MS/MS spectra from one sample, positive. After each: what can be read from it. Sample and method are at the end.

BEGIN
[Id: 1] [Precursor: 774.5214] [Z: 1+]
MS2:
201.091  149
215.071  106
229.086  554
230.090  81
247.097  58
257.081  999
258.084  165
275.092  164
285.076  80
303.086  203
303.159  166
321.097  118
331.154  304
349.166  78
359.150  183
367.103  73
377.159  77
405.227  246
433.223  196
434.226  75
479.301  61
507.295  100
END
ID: No annotation. tR 446 s.

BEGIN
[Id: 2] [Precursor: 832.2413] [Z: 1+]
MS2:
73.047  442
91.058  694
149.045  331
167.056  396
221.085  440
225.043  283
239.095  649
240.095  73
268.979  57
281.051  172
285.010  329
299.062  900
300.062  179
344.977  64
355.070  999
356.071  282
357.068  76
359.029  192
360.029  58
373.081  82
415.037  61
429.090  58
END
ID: No annotation. tR 452 s.

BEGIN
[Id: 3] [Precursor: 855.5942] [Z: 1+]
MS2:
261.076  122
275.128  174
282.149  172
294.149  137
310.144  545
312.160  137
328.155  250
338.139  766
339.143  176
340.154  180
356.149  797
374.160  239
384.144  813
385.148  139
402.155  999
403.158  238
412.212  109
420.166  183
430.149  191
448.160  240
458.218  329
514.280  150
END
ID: Unassigned. tR 440 s.

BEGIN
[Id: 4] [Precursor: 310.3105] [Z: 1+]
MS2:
60.045  52 = C2H6NO+
69.070  22 = C5H9+
72.081  90 = C4H10N+
73.029  32
90.107  23
102.121  22
218.779  27
250.741  30
291.823  25
310.311  999 = precursor
END
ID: C20H40NO+; most likely C20H39NO as [M+H]+. No structure assigned. Likely class: Pyrrolidines. (p = 0.98). tR 424 s.
Possible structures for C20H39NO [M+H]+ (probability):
1-Hexadecanoylpyrrolidine, CCCCCCCCCCCCCCCC(=O)N1CCCC1, p=46%
not listed, p=54%

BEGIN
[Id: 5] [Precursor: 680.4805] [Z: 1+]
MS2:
57.070  999 = C4H9+
71.086  142 = C5H11+
81.070  211 = C6H9+
91.892  197
95.086  243 = C7H11+
147.117  136 = C11H15+
184.073  695 = C5H15NO4P+
185.077  121
327.079  300 = C18H16O4P+
383.141  664 = C22H24O4P+
383.315  491
384.145  141
384.320  160
439.203  873 = C26H32O4P+
440.206  262
491.411  113
495.267  991 = C30H40O4P+
496.268  284
551.329  439 = C34H48O4P+
552.332  218
607.391  312 = C38H56O4P+
608.393  198
END
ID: The ion is C42H67NO4P+. Likely class: Organic phosphoric acids and derivatives. (p = 0.96). tR 404 s.

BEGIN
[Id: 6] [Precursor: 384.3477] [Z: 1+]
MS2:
57.070  143 = C4H9+
69.070  211 = C5H9+
71.086  92 = C5H11+
81.070  183 = C6H9+
83.086  229 = C6H11+
91.890  99
91.893  85
95.086  114 = C7H11+
97.101  334 = C7H13+
100.076  100 = C5H10NO+
109.101  140 = C8H13+
111.117  139 = C8H15+
114.091  122 = C6H12NO+
121.101  150 = C9H13+
123.117  88 = C9H15+
128.107  90 = C7H14NO+
135.117  166 = C10H15+
149.133  141 = C11H17+
303.304  229 = C22H39+
321.316  275 = C22H41O+
338.342  999 = C22H44NO+
339.346  345
END
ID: C23H46NO3+; most likely C23H45NO3 as [M+H]+. No structure assigned. (p = 0.94). tR 407 s.
Possible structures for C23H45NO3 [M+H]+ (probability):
23-amino-23-oxotricosanoic acid, NC(=O)CCCCCCCCCCCCCCCCCCCCCC(=O)O, p=9%
2-amino-8-oxotricosanoic acid, CCCCCCCCCCCCCCCC(=O)CCCCCC(N)C(=O)O, p=5%
not listed, p=86%

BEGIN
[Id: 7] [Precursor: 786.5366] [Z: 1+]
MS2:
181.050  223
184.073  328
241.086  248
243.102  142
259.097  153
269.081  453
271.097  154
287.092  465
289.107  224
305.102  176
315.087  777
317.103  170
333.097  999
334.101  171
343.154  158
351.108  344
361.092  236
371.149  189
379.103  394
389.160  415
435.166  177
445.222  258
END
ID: No confident match or formula. tR 448 s.

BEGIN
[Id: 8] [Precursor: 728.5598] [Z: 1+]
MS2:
67.055  161 = C5H7+
81.070  235 = C6H9+
83.086  125 = C6H11+
95.086  215 = C7H11+
109.101  127 = C8H13+
121.101  74 = C9H13+
148.812  64
184.073  195 = C5H15NO4P+
242.863  67
256.926  68
294.316  95 = C20H40N+
337.274  999 = C21H37O3+
338.277  244
339.289  210 = C21H39O3+
343.667  64
349.265  70
351.044  65
390.278  91 = C20H41NO4P+
392.293  181 = C20H43NO4P+
462.272  70
537.928  67
711.583  73
END
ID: The ion is C41H79NO7P+. Likely class: Glycerophospholipids. (p = 0.99). tR 419 s.

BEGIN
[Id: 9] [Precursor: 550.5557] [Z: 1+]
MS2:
55.055  60 = C4H7+
57.070  84 = C4H9+
61.986  33
67.055  51 = C5H7+
69.070  84 = C5H9+
81.070  99 = C6H9+
83.086  79 = C6H11+
95.086  98 = C7H11+
97.101  63 = C7H13+
111.117  41 = C8H15+
168.952  45
192.960  40
224.803  40
266.284  999 = C18H36N+
267.288  230
284.295  362 = C18H38NO+
285.298  51
316.216  52
335.854  44
489.585  45
END
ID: The ion is C36H72NO2+. (p = 1.00). tR 422 s.
Possible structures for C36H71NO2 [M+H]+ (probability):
N-[(E,2S,3R)-3-hydroxyoctadec-4-en-2-yl]octadecanamide, CCCCCCCCCCCCCC=CC(O)C(C)NC(=O)CCCCCCCCCCCCCCCCC, p=5%
N-[(Z)-18-hydroxyoctadec-9-enyl]octadecanamide, CCCCCCCCCCCCCCCCCC(=O)NCCCCCCCCC=CCCCCCCCCO, p=5%
not listed, p=90%

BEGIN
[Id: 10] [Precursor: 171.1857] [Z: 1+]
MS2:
59.061  27
72.081  121 = C4H10N+
74.048  44
85.076  27
86.097  74 = C5H12N+
89.071  34
98.047  25
98.071  52
100.112  999 = C6H14N+
101.116  83
111.092  29
125.090  31
126.103  51
128.144  75 = C8H18N+
171.186  102 = precursor
END
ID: The ion is C10H23N2+. (p = 1.00). tR 462 s.

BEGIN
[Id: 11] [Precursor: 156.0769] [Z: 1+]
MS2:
59.061  77 = C2H7N2+
69.045  483 = C3H5N2+
70.066  102 = C4H8N+
72.081  185 = C4H10N+
83.061  54 = C4H7N2+
86.060  57 = C4H8NO+
87.055  227 = C3H7N2O+
95.086  58
96.081  56
97.076  72 = C5H9N2+
98.048  999
98.096  80
99.051  58
110.071  811 = C5H8N3+
111.092  98
112.087  75 = C5H10N3+
113.107  514
114.091  263
114.103  245
138.066  248 = C6H8N3O+
139.074  679 = C6H9N3O+•
139.123  65
END
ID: C6H10N3O2+; most likely C6H9N3O2 as [M+H]+. No structure assigned. (p = 0.87). tR 445 s.

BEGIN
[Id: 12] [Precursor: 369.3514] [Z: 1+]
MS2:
57.070  243 = C4H9+
60.045  172
69.070  177 = C5H9+
81.070  552 = C6H9+
83.086  364 = C6H11+
95.086  519 = C7H11+
97.101  197 = C7H13+
105.070  178 = C8H9+
107.086  221 = C8H11+
109.101  555 = C8H13+
121.101  209 = C9H13+
123.117  204 = C9H15+
135.117  478 = C10H15+
147.117  699 = C11H15+
149.133  168 = C11H17+
161.133  691 = C12H17+
175.148  249 = C13H19+
189.164  154 = C14H21+
203.179  168 = C15H23+
215.179  171 = C16H23+
233.227  176 = C17H29+
369.352  999 = precursor
END
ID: The ion is C27H45+. Likely class: Steroids and steroid derivatives. (p = 1.00). tR 435 s.

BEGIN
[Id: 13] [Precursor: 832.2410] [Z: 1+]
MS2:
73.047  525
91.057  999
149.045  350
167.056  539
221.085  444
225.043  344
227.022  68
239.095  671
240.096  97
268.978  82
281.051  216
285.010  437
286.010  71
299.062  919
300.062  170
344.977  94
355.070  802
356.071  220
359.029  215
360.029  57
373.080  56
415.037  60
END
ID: No annotation. tR 462 s.

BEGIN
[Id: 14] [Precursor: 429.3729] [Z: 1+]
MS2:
57.070  85 = C4H9+
71.086  55 = C5H11+
81.070  21
85.101  28
95.086  30
136.088  27
137.096  26
149.096  53 = C10H13O+
163.112  107 = C11H15O+
164.083  257 = C10H12O2+•
165.091  999 = C10H13O2+
166.094  75
175.112  31
177.091  57 = C11H13O2+
191.107  48 = C12H15O2+
205.122  120 = C13H17O2+
219.138  32
429.373  157 = precursor
END
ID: The ion is C29H49O2+. Likely class: Prenol lipids. (p = 0.98). tR 434 s.
Possible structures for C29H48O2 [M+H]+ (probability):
Cc1c(C)c2c(c(C)c1O)CCC(C)(C=CCC(C)CCCC(C)CCCC(C)C)O2, p=26%
not listed, p=74%

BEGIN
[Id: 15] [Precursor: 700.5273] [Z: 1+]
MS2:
55.055  107 = C4H7+
57.034  69 = C3H5O+
57.070  80 = C4H9+
67.055  267 = C5H7+
69.070  208 = C5H9+
79.054  76 = C6H7+
81.070  382 = C6H9+
83.086  175 = C6H11+
93.070  145 = C7H9+
95.086  332 = C7H11+
97.101  97 = C7H13+
107.086  74 = C8H11+
109.101  154 = C8H13+
121.101  111 = C9H13+
123.117  81 = C9H15+
184.073  169 = C5H15NO4P+
266.285  157 = C18H36N+
337.274  999 = C21H37O3+
338.277  216
339.290  121 = C21H39O3+
364.261  272 = C18H39NO4P+
365.265  72
END
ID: The ion is C39H75NO7P+. Likely class: Glycerophospholipids. (p = 1.00). tR 401 s.

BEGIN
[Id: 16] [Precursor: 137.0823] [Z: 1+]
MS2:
54.034  79 = C3H4N+
55.030  289 = C2H3N2+
55.042  195
56.014  61
56.050  999 = C3H6N+
68.050  68 = C4H6N+
69.045  127 = C3H5N2+
79.029  93 = C4H3N2+
81.045  86 = C4H5N2+
83.061  140 = C4H7N2+
95.060  284 = C5H7N2+
96.056  851 = C4H6N3+
97.040  76
97.064  69
97.076  243 = C5H9N2+
98.048  178
98.071  87 = C4H8N3+
109.076  140
110.071  127 = C5H8N3+
121.076  121
122.071  52
137.082  418 = precursor
END
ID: The ion is C6H9N4+. (p = 0.99). tR 449 s.

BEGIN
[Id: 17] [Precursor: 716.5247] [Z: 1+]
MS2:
55.055  101 = C4H7+
57.070  278 = C4H9+
67.055  350 = C5H7+
69.070  155 = C5H9+
71.086  222 = C5H11+
81.070  488 = C6H9+
83.086  118 = C6H11+
85.101  154 = C6H13+
86.097  110 = C5H12N+
93.070  110 = C7H9+
95.086  457 = C7H11+
97.101  58 = C7H13+
107.085  84 = C8H11+
109.101  238 = C8H13+
121.101  56 = C9H13+
123.117  100 = C9H15+
135.117  62 = C10H15+
184.074  999 = C5H15NO4P+
291.086  56
306.279  58 = C20H36NO+
575.505  224 = C37H67O4+
576.506  113
END
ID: The ion is C39H75NO8P+. Likely class: Glycerophospholipids. (p = 1.00). tR 414 s.

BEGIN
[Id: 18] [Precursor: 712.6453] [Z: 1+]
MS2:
55.055  101 = C4H7+
57.070  999 = C4H9+
67.055  222 = C5H7+
69.070  141 = C5H9+
71.086  679 = C5H11+
74.097  126
81.070  381 = C6H9+
83.086  252 = C6H11+
85.101  436 = C6H13+
91.891  169
95.086  762 = C7H11+
97.101  123 = C7H13+
109.101  364 = C8H13+
110.105  87
123.117  154 = C9H15+
183.175  145 = C12H23O+
412.349  87
439.378  226 = C27H51O4+
467.410  268 = C29H55O4+
468.414  96
495.441  215 = C31H59O4+
496.444  99
END
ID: The ion is C43H86NO6+. Likely class: Glycerolipids. (p = 1.00). tR 428 s.

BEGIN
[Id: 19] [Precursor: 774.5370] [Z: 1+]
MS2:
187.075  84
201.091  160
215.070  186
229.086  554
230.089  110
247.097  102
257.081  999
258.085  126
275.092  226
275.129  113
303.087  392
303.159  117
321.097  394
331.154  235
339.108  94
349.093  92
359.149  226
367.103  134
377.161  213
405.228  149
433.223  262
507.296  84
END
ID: Not annotated. tR 444 s.

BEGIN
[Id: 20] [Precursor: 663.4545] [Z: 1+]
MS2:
57.070  429
73.988  51
91.890  131
102.937  56
139.067  57
201.249  53
202.987  61
206.093  50
313.273  62
327.079  269 = C18H16O4P+
327.776  58
371.124  56
383.142  417 = C22H24O4P+
384.145  143
439.203  575 = C26H32O4P+
440.206  188
495.267  999 = C30H40O4P+
496.270  223
551.328  329 = C34H48O4P+
552.332  182
607.391  146 = C38H56O4P+
654.437  61
END
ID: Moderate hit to Tris(2,4-di-tert-butylphenyl)phosphate, CC(C)(C)c1cc(C(C)(C)C)ccc1OP(=O)(Oc1ccc(C(C)(C)C)cc1C(C)(C)C)Oc1ccc(C(C)(C)C)cc1C(C)(C)C; C42H63O4P as [M+H]+. The formula is firmer than the structure. (Organic phosphoric acids and derivatives). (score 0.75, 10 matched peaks). tR 415 s.

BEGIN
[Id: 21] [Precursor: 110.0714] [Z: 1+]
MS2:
54.034  17 = C3H4N+
55.055  19 = C4H7+
56.019  12
56.050  17 = C3H6N+
58.053  38
67.030  13 = C3H3N2+
68.050  70 = C4H6N+
69.045  258 = C3H5N2+
70.066  328 = C4H8N+
71.061  15 = C3H7N2+
81.045  17 = C4H5N2+
82.065  67
83.049  22
83.061  82 = C4H7N2+
84.081  15
88.004  15
91.890  32
91.893  17
93.045  34 = C5H5N2+
94.065  24
96.056  16 = C4H6N3+
110.071  999 = precursor
END
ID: The ion is C5H8N3+. (p = 1.00). tR 422 s.

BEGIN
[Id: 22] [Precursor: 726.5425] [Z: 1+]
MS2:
55.055  149 = C4H7+
57.070  88 = C4H9+
67.055  266 = C5H7+
69.070  152 = C5H9+
79.054  100 = C6H7+
81.070  433 = C6H9+
83.086  130 = C6H11+
91.054  73 = C7H7+
93.070  160 = C7H9+
95.086  359 = C7H11+
97.101  89 = C7H13+
107.086  121 = C8H11+
109.101  82 = C8H13+
121.101  105 = C9H13+
133.101  73 = C10H13+
135.117  74 = C10H15+
184.074  199 = C5H15NO4P+
292.300  77 = C20H38N+
337.274  999 = C21H37O3+
338.277  243
339.290  176 = C21H39O3+
390.277  267 = C20H41NO4P+
END
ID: The ion is C41H77NO7P+. Likely class: Glycerophospholipids. (p = 1.00). tR 400 s.

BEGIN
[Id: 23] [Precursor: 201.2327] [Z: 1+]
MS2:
73.029  411
85.084  27
86.097  159 = C5H12N+
91.891  97
91.893  34
100.112  49 = C6H14N+
128.143  999 = C8H18N+
129.147  77
130.086  294
132.016  29
161.082  140
END
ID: C12H29N2+; most likely C12H28N2 as [M+H]+. No structure assigned. Likely class: Organonitrogen compounds. (p = 0.94). tR 426 s.
Possible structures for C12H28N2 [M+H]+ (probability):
N,N,N',N'-tetraethylbutane-1,4-diamine, CCN(CC)CCCCN(CC)CC, p=41%
not listed, p=59%

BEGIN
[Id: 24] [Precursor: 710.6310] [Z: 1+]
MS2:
55.055  158 = C4H7+
57.070  799 = C4H9+
67.055  332 = C5H7+
69.070  232 = C5H9+
71.086  566 = C5H11+
81.070  645 = C6H9+
83.086  351 = C6H11+
85.101  343 = C6H13+
95.086  999 = C7H11+
97.101  207 = C7H13+
109.101  432 = C8H13+
121.101  94 = C9H13+
123.117  154 = C9H15+
135.117  96 = C10H15+
155.143  127 = C10H19O+
411.348  448 = C25H47O4+
412.350  116
439.378  99 = C27H51O4+
467.410  140 = C29H55O4+
493.426  99 = C31H57O4+
521.457  97 = C33H61O4+
522.461  92
END
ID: C43H84NO6+; most likely C43H80O6 as [M+NH4]+. No structure assigned. Likely class: Glycerolipids. (p = 0.98). tR 448 s.

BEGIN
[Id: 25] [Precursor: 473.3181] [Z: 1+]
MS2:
57.070  69 = C4H9+
91.893  26
249.068  268 = C13H14O3P+
250.071  38
305.130  402 = C17H22O3P+
306.134  75
361.193  999 = C21H30O3P+
362.196  212
363.198  22
417.255  304 = C25H38O3P+
418.259  95
473.318  25 = precursor
END
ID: C29H46O3P+; most likely C29H45O3P as [M+H]+. No structure assigned. Likely class: Benzene and substituted derivatives. (p = 0.94). tR 433 s.
Possible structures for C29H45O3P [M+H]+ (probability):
CC(C)(C)c1ccc(OP(C)(=O)Oc2ccc(C(C)(C)C)cc2C(C)(C)C)c(C(C)(C)C)c1, p=25%
bis(2,4-ditert-butylphenyl) methyl phosphite, COP(Oc1ccc(C(C)(C)C)cc1C(C)(C)C)Oc1ccc(C(C)(C)C)cc1C(C)(C)C, p=14%
Cc1cc(C(C)(C)C)c(OP(O)Oc2ccc(C(C)(C)C)cc2C(C)(C)C)c(C(C)(C)C)c1, p=11%
not listed, p=50%

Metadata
Organism or sample type: Homo sapiens
MS platform: Q Exactive
Sample: material: human milk
